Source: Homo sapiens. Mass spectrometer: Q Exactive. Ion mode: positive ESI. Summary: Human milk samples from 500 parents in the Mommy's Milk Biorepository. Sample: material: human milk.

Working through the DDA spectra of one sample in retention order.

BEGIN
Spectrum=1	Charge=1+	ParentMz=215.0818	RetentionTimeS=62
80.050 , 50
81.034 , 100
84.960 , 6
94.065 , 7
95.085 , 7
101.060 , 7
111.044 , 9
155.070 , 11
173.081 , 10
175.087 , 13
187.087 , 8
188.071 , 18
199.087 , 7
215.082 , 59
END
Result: Composition C12H11N2O2+; not identified further. Confidence 0.98.

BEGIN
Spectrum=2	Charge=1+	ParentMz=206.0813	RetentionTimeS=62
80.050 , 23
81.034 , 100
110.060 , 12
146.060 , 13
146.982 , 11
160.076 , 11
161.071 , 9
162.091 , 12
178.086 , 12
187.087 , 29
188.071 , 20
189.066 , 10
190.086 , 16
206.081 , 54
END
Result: Fragment formulas: 188.071 C11H10NO2+, 81.034 C5H5O+, 80.050 C5H6N+. Composition C11H12NO3+; not identified further. Confidence 1.00.

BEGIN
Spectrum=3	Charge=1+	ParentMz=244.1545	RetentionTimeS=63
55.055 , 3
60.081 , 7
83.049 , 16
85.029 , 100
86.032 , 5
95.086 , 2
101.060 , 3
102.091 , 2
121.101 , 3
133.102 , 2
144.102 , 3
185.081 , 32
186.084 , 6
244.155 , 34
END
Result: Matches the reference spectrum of CAR 5:1: C12H22NO4, ion [M]+. Double-bond position and branching are not determined. Compound class: acylcarnitine.

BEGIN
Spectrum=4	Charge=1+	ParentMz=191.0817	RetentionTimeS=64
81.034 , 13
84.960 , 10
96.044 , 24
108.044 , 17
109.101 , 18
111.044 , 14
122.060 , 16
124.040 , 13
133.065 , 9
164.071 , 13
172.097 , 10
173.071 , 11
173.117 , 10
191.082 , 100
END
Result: Assigned ions: 108.044 C6H6NO+, 96.044 C5H6NO+. Composition C10H11N2O2+; not identified further. Confidence 0.97.

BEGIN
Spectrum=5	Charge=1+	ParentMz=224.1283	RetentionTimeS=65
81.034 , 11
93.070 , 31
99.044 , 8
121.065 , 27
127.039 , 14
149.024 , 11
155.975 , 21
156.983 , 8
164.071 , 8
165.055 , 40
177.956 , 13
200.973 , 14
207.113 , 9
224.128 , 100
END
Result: Fragments: 165.055 C9H9O3+, 93.070 C7H9+. Composition C12H18NO3+; not identified further. Confidence 1.00.

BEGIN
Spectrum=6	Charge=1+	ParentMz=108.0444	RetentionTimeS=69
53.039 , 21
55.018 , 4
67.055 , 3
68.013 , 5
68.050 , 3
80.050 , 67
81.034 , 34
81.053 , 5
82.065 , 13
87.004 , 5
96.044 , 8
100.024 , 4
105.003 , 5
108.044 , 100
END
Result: Composition C6H6NO+; not identified further. Confidence 0.99.
Ranked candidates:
3-amino-4-hydroxycyclohexa-2,5-dien-1-one, NC1=CC(=O)C=CC1O as [M+H-H2O]+ (18%)
Pyridine-3-carbaldehyde, O=Cc1cccnc1 as [M+H]+ (5%)
other (77%)

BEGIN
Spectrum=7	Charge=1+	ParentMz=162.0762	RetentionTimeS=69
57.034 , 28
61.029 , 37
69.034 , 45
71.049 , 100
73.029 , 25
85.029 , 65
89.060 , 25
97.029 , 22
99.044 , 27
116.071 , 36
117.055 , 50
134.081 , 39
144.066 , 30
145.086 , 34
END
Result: Composition C6H12NO4+; not identified further. Confidence 1.00.

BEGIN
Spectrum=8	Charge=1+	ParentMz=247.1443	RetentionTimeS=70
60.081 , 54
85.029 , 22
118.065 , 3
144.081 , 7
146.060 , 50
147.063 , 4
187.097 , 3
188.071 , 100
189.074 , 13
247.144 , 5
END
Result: C14H18N2O2, seen as [M+H]+. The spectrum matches Hypaphorine, c1ccc2c(CC(C(=O)[O-])[N+](C)(C)C)c[nH]c2c1 (MSI level 2). Belongs to Organic acids and derivatives > Carboxylic acids and derivatives.
